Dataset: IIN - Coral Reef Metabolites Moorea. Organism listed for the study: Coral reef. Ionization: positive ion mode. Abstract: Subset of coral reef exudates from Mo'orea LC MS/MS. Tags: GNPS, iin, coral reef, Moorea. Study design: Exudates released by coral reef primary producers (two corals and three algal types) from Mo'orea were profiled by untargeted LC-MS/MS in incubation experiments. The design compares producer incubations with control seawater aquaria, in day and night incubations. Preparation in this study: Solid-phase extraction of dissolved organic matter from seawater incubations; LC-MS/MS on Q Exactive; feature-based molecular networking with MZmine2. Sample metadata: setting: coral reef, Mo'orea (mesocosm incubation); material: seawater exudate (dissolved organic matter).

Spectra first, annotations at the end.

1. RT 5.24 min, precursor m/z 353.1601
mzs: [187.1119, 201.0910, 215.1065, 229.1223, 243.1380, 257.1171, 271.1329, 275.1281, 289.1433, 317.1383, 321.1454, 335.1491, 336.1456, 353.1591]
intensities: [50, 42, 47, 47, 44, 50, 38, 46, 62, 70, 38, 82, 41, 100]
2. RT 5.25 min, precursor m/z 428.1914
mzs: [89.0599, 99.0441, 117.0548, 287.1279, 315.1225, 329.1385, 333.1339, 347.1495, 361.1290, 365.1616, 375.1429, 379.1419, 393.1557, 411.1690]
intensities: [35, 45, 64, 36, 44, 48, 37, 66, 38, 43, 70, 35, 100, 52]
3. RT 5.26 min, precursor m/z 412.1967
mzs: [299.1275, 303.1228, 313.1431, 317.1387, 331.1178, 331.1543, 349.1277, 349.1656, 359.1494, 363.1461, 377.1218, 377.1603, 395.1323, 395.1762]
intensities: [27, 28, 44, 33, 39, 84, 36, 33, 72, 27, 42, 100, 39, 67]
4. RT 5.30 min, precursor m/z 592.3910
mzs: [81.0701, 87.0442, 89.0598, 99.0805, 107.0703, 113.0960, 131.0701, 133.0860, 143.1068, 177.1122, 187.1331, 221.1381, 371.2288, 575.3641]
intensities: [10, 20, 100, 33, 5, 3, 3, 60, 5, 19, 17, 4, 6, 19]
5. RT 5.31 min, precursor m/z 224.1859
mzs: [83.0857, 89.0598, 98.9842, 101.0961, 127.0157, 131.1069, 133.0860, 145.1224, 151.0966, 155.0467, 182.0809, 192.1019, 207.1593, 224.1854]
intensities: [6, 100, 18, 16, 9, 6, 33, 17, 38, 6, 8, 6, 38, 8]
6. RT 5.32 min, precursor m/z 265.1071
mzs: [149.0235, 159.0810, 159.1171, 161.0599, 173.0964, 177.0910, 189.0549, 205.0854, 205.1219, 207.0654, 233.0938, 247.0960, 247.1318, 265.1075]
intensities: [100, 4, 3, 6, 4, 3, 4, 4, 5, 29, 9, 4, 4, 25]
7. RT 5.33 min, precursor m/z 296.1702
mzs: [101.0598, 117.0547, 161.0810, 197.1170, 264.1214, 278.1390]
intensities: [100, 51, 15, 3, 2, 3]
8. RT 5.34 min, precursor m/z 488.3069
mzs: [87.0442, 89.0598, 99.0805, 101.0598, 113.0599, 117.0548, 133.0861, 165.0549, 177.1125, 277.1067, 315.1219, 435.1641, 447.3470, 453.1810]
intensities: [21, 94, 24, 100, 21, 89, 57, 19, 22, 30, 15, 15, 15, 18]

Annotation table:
1 (353.1601): C18H25O7+; most likely C18H24O7 as [M+H]+. No structure assigned.
2 (428.1914): C20H30NO9+; most likely C20H26O9 as [M+NH4]+. No structure assigned. Confidence 0.99.
3 (412.1967): C20H30NO8+; most likely C20H26O8 as [M+NH4]+. No structure assigned. Confidence 0.97.
4 (592.3910): C26H58NO13+; most likely C26H54O13 as [M+NH4]+. No structure assigned. Likely class: Organooxygen compounds.
5 (224.1859): Triethylene glycol monobutyl ether, CCCCOCCOCCOCCO; C10H22O4, [M+NH4]+. No standard was run. Likely class: Organooxygen compounds. Confidence 0.94.
Possible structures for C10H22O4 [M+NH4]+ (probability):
  Triethylene glycol monobutyl ether, CCCCOCCOCCOCCO 0.94
  none of these 0.06
6 (265.1071): Composition C14H17O5+; not identified further.
7 (296.1702): Fragment formulas: 161.0810 C7H13O4+, 117.0547 C5H9O3+, 101.0598 C5H9O2+. C12H26NO7+; most likely C12H22O7 as [M+NH4]+. No structure assigned. Confidence 0.93.
8 (488.3069): C21H46NO11+; most likely C21H42O11 as [M+NH4]+. No structure assigned.
